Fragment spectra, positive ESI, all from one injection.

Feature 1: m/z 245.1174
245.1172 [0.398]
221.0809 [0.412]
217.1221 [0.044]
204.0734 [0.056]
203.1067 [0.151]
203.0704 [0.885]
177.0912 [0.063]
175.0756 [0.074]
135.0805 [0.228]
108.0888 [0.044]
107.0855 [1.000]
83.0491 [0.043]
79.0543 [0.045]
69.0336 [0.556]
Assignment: The ion is C15H17O3+. It comes off at 228 s.

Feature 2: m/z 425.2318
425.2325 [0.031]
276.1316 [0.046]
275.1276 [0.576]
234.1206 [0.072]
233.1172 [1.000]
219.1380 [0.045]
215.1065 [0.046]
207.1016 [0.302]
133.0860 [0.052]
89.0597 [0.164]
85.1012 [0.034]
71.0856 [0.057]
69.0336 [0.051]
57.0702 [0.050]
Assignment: Likely formula C26H32O5 ([M+H]+, ion C26H33O5+). It comes off at 362 s.

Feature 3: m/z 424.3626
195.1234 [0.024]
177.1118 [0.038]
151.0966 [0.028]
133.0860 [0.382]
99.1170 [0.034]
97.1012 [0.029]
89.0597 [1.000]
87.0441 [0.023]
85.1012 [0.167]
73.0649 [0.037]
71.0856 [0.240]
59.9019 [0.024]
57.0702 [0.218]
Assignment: Main product ions: 71.0856 C5H11+, 57.0702 C4H9+. Laureth-5, CCCCCCCCCCCCOCCOCCOCCOCCOCCO or a close isomer (C22H46O6, [M+NH4]+). Class: Organooxygen compounds. It comes off at 323 s.
Candidates for C22H46O6 [M+NH4]+, with the chance of each: Laureth-5, CCCCCCCCCCCCOCCOCCOCCOCCOCCO: 0.46; CCCCCC(C)CCCCCOCCOCCOCCOCCOCCO: 0.07; CCCCCCCCC(C)CCOCCOCCOCCOCCOCCO: 0.06; CCCCCCC(C)CCCCOCCOCCOCCOCCOCCO: 0.03; not listed: 0.38

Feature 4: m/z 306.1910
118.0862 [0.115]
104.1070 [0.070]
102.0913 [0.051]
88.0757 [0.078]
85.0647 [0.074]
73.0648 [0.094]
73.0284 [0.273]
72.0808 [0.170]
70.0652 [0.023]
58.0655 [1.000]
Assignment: Level 4: C14H28NO6+. It comes off at 211 s.

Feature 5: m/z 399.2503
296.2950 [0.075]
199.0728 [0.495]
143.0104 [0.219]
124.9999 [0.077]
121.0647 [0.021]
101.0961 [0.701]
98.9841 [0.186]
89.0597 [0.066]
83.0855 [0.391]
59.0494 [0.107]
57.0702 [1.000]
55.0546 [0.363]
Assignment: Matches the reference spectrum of Tri(butoxyethyl)phosphate. Formula C18H39O7P, ion [M+H]+, structure CCCCOCCOP(=O)(OCCOCCCC)OCCOCCCC. (Organic phosphoric acids and derivatives). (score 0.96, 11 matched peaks). It comes off at 284 s.

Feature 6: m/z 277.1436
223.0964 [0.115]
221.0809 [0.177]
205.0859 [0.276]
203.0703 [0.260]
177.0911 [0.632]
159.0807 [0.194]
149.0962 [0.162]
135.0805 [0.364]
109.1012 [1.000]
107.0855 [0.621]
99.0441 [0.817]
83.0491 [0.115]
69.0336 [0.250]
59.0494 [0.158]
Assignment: The ion is C16H21O4+. It comes off at 229 s.

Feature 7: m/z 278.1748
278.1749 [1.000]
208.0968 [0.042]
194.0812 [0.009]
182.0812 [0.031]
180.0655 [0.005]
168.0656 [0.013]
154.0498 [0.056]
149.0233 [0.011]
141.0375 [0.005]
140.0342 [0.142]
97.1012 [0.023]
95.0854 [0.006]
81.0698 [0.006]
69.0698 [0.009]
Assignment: Likely formula C16H23NO3 ([M+H]+, ion C16H24NO3+). It comes off at 349 s.
Candidates for C16H23NO3 [M+H]+, with the chance of each: Cordypyridone B, C=CC1(C)CC(C)CC(C)C1c1c(O)ccn(O)c1=O: 0.33; CC1CC(C)C2c3c(ccn(O)c3=O)OC(C)C2(C)C1: 0.16; C=CCC1CC(C)CC(C)C1c1c(O)ccn(O)c1=O: 0.12; Hypocrellutin A, CC1CC(C)C2c3c(ccn(O)c3=O)OC(C)(C1)C2C: 0.10; not listed: 0.29

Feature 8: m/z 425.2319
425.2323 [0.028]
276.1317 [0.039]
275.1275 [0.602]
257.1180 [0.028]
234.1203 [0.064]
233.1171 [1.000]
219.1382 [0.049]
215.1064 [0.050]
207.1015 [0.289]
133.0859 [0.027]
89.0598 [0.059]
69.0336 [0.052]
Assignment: Likely formula C26H32O5 ([M+H]+, ion C26H33O5+). It comes off at 357 s.

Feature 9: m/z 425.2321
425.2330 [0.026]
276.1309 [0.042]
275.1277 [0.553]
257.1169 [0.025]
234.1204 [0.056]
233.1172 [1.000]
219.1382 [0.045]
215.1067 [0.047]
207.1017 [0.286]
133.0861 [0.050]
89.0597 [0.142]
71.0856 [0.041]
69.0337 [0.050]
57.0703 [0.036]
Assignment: Likely formula C26H32O5 ([M+H]+, ion C26H33O5+). It comes off at 352 s.

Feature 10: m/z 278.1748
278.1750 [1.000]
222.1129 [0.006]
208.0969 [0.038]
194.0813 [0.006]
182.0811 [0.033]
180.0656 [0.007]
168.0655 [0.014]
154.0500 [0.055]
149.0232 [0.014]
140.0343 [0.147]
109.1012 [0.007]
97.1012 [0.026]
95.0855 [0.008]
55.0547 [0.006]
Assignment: Assigned ions: 154.0500 C7H8NO3+, 140.0343 C6H6NO3+. Likely formula C16H23NO3 ([M+H]+, ion C16H24NO3+). It comes off at 337 s.
Candidates for C16H23NO3 [M+H]+, with the chance of each: Cordypyridone B, C=CC1(C)CC(C)CC(C)C1c1c(O)ccn(O)c1=O: 0.33; CC1CC(C)C2c3c(ccn(O)c3=O)OC(C)C2(C)C1: 0.16; C=CCC1CC(C)CC(C)C1c1c(O)ccn(O)c1=O: 0.12; Hypocrellutin A, CC1CC(C)C2c3c(ccn(O)c3=O)OC(C)(C1)C2C: 0.10; not listed: 0.29

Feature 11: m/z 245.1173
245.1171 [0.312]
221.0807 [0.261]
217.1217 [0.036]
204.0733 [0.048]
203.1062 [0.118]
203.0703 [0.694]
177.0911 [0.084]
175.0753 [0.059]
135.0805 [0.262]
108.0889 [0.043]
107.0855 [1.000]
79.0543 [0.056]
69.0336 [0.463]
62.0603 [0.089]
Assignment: The ion is C15H17O3+. It comes off at 244 s.

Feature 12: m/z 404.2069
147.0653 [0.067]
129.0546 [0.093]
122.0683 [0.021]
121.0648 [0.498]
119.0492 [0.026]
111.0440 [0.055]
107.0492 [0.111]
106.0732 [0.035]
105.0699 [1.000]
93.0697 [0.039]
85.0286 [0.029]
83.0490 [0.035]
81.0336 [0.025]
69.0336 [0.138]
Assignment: Likely formula C22H26O6 ([M+NH4]+, ion C22H30NO6+). It comes off at 210 s.
Candidates for C22H26O6 [M+NH4]+, with the chance of each: Cc1ccc(C2OC3COC(c4ccc(C)cc4)OC3C(C(O)CO)O2)cc1: 0.47; Cc1ccc(C2OCC(C(O)C(O)C3COC(c4ccc(C)cc4)O3)O2)cc1: 0.09; Cc1ccccc1C1OC2COC(c3ccccc3C)OC2C(C(O)CO)O1: 0.04; Cc1ccc(C2OCC(C3OC(c4ccc(C)cc4)OC3C(O)CO)O2)cc1: 0.03; not listed: 0.37

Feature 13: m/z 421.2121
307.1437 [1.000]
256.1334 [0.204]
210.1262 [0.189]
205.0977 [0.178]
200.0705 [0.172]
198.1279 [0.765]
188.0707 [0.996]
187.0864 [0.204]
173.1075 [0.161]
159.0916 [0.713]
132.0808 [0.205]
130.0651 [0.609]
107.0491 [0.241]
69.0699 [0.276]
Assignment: Likely formula C25H28N2O4 ([M+H]+, ion C25H29N2O4+). Class: Carboxylic acids and derivatives. It comes off at 212 s.

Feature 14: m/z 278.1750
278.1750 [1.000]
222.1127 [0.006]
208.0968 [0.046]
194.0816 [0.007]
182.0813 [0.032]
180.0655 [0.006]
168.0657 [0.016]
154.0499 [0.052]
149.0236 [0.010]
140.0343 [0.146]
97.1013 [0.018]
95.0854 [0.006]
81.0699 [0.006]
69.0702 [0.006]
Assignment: Likely formula C16H23NO3 ([M+H]+, ion C16H24NO3+). It comes off at 354 s.
Candidates for C16H23NO3 [M+H]+, with the chance of each: Cordypyridone B, C=CC1(C)CC(C)CC(C)C1c1c(O)ccn(O)c1=O: 0.33; CC1CC(C)C2c3c(ccn(O)c3=O)OC(C)C2(C)C1: 0.16; C=CCC1CC(C)CC(C)C1c1c(O)ccn(O)c1=O: 0.12; Hypocrellutin A, CC1CC(C)C2c3c(ccn(O)c3=O)OC(C)(C1)C2C: 0.10; not listed: 0.29

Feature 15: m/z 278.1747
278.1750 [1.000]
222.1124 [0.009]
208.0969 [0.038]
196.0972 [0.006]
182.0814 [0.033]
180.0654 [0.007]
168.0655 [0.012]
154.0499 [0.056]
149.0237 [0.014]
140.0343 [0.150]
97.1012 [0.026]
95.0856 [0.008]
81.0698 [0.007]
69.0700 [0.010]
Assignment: Likely formula C16H23NO3 ([M+H]+, ion C16H24NO3+). It comes off at 329 s.
Candidates for C16H23NO3 [M+H]+, with the chance of each: Cordypyridone B, C=CC1(C)CC(C)CC(C)C1c1c(O)ccn(O)c1=O: 0.33; CC1CC(C)C2c3c(ccn(O)c3=O)OC(C)C2(C)C1: 0.16; C=CCC1CC(C)CC(C)C1c1c(O)ccn(O)c1=O: 0.12; Hypocrellutin A, CC1CC(C)C2c3c(ccn(O)c3=O)OC(C)(C1)C2C: 0.10; not listed: 0.29

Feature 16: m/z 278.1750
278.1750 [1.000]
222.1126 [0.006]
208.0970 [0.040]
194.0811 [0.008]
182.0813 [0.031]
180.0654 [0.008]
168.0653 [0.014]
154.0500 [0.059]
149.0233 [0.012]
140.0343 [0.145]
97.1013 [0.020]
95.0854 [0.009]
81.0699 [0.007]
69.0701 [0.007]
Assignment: Likely formula C16H23NO3 ([M+H]+, ion C16H24NO3+). It comes off at 365 s.
Candidates for C16H23NO3 [M+H]+, with the chance of each: Cordypyridone B, C=CC1(C)CC(C)CC(C)C1c1c(O)ccn(O)c1=O: 0.33; CC1CC(C)C2c3c(ccn(O)c3=O)OC(C)C2(C)C1: 0.16; C=CCC1CC(C)CC(C)C1c1c(O)ccn(O)c1=O: 0.12; Hypocrellutin A, CC1CC(C)C2c3c(ccn(O)c3=O)OC(C)(C1)C2C: 0.10; not listed: 0.29

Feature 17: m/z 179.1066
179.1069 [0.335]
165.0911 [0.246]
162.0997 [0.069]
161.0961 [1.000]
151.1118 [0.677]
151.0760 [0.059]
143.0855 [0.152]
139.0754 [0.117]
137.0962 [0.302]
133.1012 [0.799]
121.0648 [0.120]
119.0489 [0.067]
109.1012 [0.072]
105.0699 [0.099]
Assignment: Fragments: 165.0911 C10H13O2+, 161.0961 C11H13O+, 151.1118 C10H15O+, 143.0855 C11H11+, 137.0962 C9H13O+, 133.1012 C10H13+. The ion is C11H15O2+. It comes off at 300 s.

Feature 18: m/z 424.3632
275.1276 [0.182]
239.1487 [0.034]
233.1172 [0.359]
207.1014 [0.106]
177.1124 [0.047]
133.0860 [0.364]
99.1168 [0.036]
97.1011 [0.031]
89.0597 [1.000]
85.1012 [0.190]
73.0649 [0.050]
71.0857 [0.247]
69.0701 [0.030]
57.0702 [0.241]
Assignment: Assigned ions: 85.1012 C6H13+, 73.0649 C4H9O+, 71.0857 C5H11+, 57.0702 C4H9+. Laureth-5, CCCCCCCCCCCCOCCOCCOCCOCCOCCO or a close isomer (C22H46O6, [M+NH4]+). Class: Organooxygen compounds. It comes off at 367 s.
Candidates for C22H46O6 [M+NH4]+, with the chance of each: Laureth-5, CCCCCCCCCCCCOCCOCCOCCOCCOCCO: 0.33; CCCCCC(C)CCCCCOCCOCCOCCOCCOCCO: 0.07; CCCCCCCCC(C)CCOCCOCCOCCOCCOCCO: 0.06; CCCCCCC(C)CCCCOCCOCCOCCOCCOCCO: 0.03; not listed: 0.51

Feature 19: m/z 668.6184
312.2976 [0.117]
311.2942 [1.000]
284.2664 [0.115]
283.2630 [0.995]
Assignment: Assigned ions: 311.2942 C20H39O2+, 283.2630 C18H35O2+. Best ion formula, uncertain: C41H82NO5+. It comes off at 368 s.

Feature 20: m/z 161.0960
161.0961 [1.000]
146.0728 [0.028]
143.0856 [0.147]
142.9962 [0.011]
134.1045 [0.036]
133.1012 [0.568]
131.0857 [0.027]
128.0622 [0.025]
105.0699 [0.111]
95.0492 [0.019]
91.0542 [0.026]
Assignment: Peaks explained: 143.0856 C11H11+, 133.1012 C10H13+, 131.0857 C10H11+, 105.0699 C8H9+, 91.0542 C7H7+. The ion is C11H13O+. It comes off at 295 s.

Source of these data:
Organism or sample type: Aspergillus sp.
Acquired on: LTQ Orbitrap XL
Strain: MEXU 27854
Genome: JAGMTT000000000
Study: Acapulco Bay Aspergillus sp ACA9 for publication
Repository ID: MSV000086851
